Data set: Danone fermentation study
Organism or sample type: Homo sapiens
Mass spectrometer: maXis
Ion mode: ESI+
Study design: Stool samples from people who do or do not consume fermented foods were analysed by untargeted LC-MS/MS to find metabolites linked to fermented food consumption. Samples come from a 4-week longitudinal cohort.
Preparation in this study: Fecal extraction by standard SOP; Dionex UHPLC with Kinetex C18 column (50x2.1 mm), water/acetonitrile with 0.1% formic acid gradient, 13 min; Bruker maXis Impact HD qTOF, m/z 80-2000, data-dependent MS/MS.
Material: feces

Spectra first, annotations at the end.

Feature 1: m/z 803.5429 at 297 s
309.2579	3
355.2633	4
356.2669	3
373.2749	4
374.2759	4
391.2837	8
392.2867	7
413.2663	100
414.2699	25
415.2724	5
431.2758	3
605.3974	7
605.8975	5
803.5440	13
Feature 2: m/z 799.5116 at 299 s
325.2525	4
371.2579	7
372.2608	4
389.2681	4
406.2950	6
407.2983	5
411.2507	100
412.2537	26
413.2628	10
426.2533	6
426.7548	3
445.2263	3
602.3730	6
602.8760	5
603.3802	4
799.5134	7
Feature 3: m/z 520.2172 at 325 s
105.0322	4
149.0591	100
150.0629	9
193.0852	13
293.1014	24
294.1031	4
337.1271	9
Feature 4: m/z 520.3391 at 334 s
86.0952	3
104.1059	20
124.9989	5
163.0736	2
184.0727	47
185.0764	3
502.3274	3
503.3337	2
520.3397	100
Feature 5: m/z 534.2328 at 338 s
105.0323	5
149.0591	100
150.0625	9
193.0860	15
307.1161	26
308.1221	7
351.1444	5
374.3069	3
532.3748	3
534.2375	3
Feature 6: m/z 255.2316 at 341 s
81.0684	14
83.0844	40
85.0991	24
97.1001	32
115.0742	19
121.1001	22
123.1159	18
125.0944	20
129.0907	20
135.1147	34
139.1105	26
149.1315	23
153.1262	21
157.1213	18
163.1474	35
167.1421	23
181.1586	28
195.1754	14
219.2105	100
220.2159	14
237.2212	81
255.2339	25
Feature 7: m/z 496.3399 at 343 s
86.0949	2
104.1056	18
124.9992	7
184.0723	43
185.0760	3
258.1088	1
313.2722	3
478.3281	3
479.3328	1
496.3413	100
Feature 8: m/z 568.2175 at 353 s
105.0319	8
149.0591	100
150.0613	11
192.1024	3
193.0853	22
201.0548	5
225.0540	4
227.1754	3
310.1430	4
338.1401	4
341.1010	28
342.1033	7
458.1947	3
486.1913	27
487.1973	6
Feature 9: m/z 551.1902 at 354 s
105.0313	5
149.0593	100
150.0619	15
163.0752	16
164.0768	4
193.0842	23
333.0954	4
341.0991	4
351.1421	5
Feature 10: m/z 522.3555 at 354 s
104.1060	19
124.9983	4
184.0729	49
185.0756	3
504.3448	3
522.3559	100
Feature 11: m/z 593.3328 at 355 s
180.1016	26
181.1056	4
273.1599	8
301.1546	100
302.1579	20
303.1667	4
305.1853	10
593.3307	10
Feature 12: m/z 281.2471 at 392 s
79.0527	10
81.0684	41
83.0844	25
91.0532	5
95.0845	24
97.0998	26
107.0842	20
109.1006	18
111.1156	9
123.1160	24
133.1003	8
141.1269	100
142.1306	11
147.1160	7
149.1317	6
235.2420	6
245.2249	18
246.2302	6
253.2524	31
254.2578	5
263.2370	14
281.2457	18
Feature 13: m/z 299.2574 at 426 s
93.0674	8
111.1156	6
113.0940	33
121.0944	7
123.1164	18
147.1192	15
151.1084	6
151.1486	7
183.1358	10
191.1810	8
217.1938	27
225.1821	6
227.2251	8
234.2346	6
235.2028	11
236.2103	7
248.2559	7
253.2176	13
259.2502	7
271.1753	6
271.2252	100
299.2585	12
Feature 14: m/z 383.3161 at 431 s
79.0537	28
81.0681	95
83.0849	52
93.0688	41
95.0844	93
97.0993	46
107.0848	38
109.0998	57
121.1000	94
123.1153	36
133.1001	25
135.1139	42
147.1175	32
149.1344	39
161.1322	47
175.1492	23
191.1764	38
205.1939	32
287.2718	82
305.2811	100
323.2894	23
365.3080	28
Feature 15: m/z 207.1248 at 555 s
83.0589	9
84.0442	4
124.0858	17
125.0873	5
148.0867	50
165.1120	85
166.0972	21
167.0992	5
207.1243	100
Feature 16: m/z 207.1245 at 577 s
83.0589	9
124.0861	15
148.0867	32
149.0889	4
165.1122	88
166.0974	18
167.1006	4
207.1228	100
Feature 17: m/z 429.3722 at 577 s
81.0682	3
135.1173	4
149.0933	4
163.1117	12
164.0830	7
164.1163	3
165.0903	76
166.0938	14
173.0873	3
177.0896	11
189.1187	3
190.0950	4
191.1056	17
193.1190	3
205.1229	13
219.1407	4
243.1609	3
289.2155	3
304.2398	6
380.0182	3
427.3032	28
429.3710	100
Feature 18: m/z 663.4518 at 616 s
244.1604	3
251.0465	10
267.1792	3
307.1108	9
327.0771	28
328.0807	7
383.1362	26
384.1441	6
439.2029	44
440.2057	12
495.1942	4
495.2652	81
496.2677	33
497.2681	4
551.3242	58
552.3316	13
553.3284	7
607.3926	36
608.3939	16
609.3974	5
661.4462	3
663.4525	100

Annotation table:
1 (803.5429): Composition C48H76NaO8+; not identified further.
Peak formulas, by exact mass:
803.5440 C48H76NaO8+ (precursor)
605.3974 C33H58NaO8+
413.2663 C26H37O4+
391.2837 C24H39O4+
2 (799.5116): Composition C48H72NaO8+; not identified further.
Peak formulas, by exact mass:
799.5134 C48H72NaO8+ (precursor)
413.2628 C24H38NaO4+
411.2507 C26H35O4+
407.2983 C21H43O7+
3 (520.2172): Likely formula C26H30O10 ([M+NH4]+, ion C26H34NO10+).
Candidates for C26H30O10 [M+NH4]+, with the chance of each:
O=C(CCC(=O)OCCOCCOC(=O)c1ccccc1)OCCOCCOC(=O)c1ccccc1 (in silico), p=0.23
something else, p=0.77
Peak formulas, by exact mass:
337.1271 C17H21O7+
293.1014 C15H17O6+
193.0852 C11H13O3+
149.0591 C9H9O2+
4 (520.3391): Fragments are those of a lysophosphatidylcholine. Mass fits LPC 18:2, C26H50NO7P, as [M+H]+. Double-bond position and branching are not determined.
Peak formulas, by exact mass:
520.3397 C26H51NO7P+ (precursor)
502.3274 C26H49NO6P+ loss of H2O
184.0727 C5H15NO4P+
163.0736 C10H11O2+
124.9989 C2H6O4P+
104.1059 C5H14NO+
86.0952 C5H12N+
5 (534.2328): Likely formula C27H32O10 ([M+NH4]+, ion C27H36NO10+).
Candidates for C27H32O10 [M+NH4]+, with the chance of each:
O=C(CCCC(=O)OCCOCCOC(=O)c1ccccc1)OCCOCCOC(=O)c1ccccc1 (in silico), p=0.20
something else, p=0.80
Peak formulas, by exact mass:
307.1161 C16H19O6+
149.0591 C9H9O2+
105.0323 C7H5O+
6 (255.2316): Composition C16H31O2+; not identified further.
Peak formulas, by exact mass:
219.2105 C16H27+ loss of 2 H2O
181.1586 C12H21O+ loss of C4H10O
167.1421 C11H19O+ loss of C5H12O
157.1213 C9H17O2+ loss of C7H14
153.1262 C10H17O+
139.1105 C9H15O+
129.0907 C7H13O2+
123.1159 C9H15+
121.1001 C9H13+
115.0742 C6H11O2+
97.1001 C7H13+
83.0844 C6H11+
7 (496.3399): [M+H]+ of LPC 16:0, C24H50NO7P (rule-based lipid annotation).
Peak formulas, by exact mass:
496.3413 C24H51NO7P+ (precursor)
478.3281 C24H49NO6P+ loss of H2O
313.2722 C19H37O3+
184.0723 C5H15NO4P+
124.9992 C2H6O4P+
104.1056 C5H14NO+
8 (568.2175): Likely formula C30H30O10 ([M+NH4]+, ion C30H34NO10+). Class: Benzene and substituted derivatives.
Candidates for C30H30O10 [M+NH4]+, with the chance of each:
O=C(OCCOCCOC(=O)c1ccccc1C(=O)OCCOCCOC(=O)c1ccccc1)c1ccccc1 (in silico), p=0.15
O=C(OCCOCCOC(=O)c1ccc(C(=O)OCCOCCOC(=O)c2ccccc2)cc1)c1ccccc1 (in silico), p=0.06
something else, p=0.79
Peak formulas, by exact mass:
341.1010 C19H17O6+
193.0853 C11H13O3+
149.0591 C9H9O2+
9 (551.1902): Likely formula C30H30O10 ([M+H]+, ion C30H31O10+).
Candidates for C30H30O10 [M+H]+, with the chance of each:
O=C(OCCOCCOC(=O)c1ccccc1C(=O)OCCOCCOC(=O)c1ccccc1)c1ccccc1 (in silico), p=0.22
something else, p=0.78
Peak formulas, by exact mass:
351.1421 C18H23O7+
193.0842 C11H13O3+
163.0752 C10H11O2+
149.0593 C9H9O2+
10 (522.3555): lysophosphatidylcholine; LPC 18:1; C26H52NO7P; [M+H]+.
Peak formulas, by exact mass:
522.3559 C26H53NO7P+ (precursor)
184.0729 C5H15NO4P+
124.9983 C2H6O4P+
104.1060 C5H14NO+
11 (593.3328): Composition C33H45N4O6+; not identified further.
Peak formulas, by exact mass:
593.3307 C33H45N4O6+ (precursor)
305.1853 C17H25N2O3+
301.1546 C20H19N3+•
180.1016 C10H14NO2+
12 (281.2471): Composition C18H33O2+; not identified further.
Peak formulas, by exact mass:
281.2457 C18H33O2+ (precursor)
245.2249 C18H29+ loss of 2 H2O
149.1317 C11H17+
147.1160 C11H15+
141.1269 C9H17O+
133.1003 C10H13+
123.1160 C9H15+
111.1156 C8H15+
109.1006 C8H13+
107.0842 C8H11+
97.0998 C7H13+
95.0845 C7H11+
91.0532 C7H7+
83.0844 C6H11+
13 (299.2574): Composition C18H35O3+; not identified further.
Peak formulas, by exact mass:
299.2585 C18H35O3+ (precursor)
271.2252 C16H31O3+ loss of C2H4
217.1938 C16H25+ loss of C2H10O3
123.1164 C9H15+
111.1156 C8H15+
14 (383.3161): Likely formula C23H42O4 ([M+H]+, ion C23H43O4+).
Candidates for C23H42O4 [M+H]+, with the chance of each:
2,4-dihydroxyhenicosa-12,15-dienyl acetate, CCCCCC=CCC=CCCCCCCCC(O)CC(O)COC(C)=O, p=0.37
something else, p=0.63
Peak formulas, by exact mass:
305.2811 C21H37O+ loss of C2H6O3
287.2718 C21H35+ loss of C2H8O4
205.1939 C15H25+
161.1322 C12H17+
133.1001 C10H13+
123.1153 C9H15+
121.1000 C9H13+
109.0998 C8H13+
107.0848 C8H11+
95.0844 C7H11+
93.0688 C7H9+
83.0849 C6H11+
79.0537 C6H7+
15 (207.1248): Likely formula C10H14N4O ([M+H]+, ion C10H15N4O+).
Peak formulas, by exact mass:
207.1243 C10H15N4O+ (precursor)
166.0972 C8H12N3O+ loss of C2H3N
165.1120 C8H13N4+ loss of C2H2O
148.0867 C8H10N3+ loss of C2H5NO
124.0858 C6H10N3+ loss of C4H5NO
84.0442 C4H6NO+
16 (207.1245): Likely formula C10H14N4O ([M+H]+, ion C10H15N4O+).
Peak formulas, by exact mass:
207.1228 C10H15N4O+ (precursor)
166.0974 C8H12N3O+ loss of C2H3N
165.1122 C8H13N4+ loss of C2H2O
148.0867 C8H10N3+ loss of C2H5NO
124.0861 C6H10N3+ loss of C4H5NO
17 (429.3722): Composition C29H49O2+; not identified further.
Peak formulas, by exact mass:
429.3710 C29H49O2+ (precursor)
289.2155 C19H29O2+
191.1056 C12H15O2+
177.0896 C11H13O2+
165.0903 C10H13O2+
163.1117 C11H15O+
18 (663.4518): C42H63O4P, seen as [M+H]+. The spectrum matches Tris(2,4-di-tert-butylphenyl)phosphate, CC(C)(C)c1ccc(OP(=O)(Oc2ccc(C(C)(C)C)cc2C(C)(C)C)Oc2ccc(C(C)(C)C)cc2C(C)(C)C)c(C(C)(C)C)c1 (MSI level 2).
Peak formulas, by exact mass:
663.4525 C42H64O4P+ (precursor)
552.3316 C34H49O4P+•
551.3242 C34H48O4P+
495.2652 C30H40O4P+
327.0771 C18H16O4P+
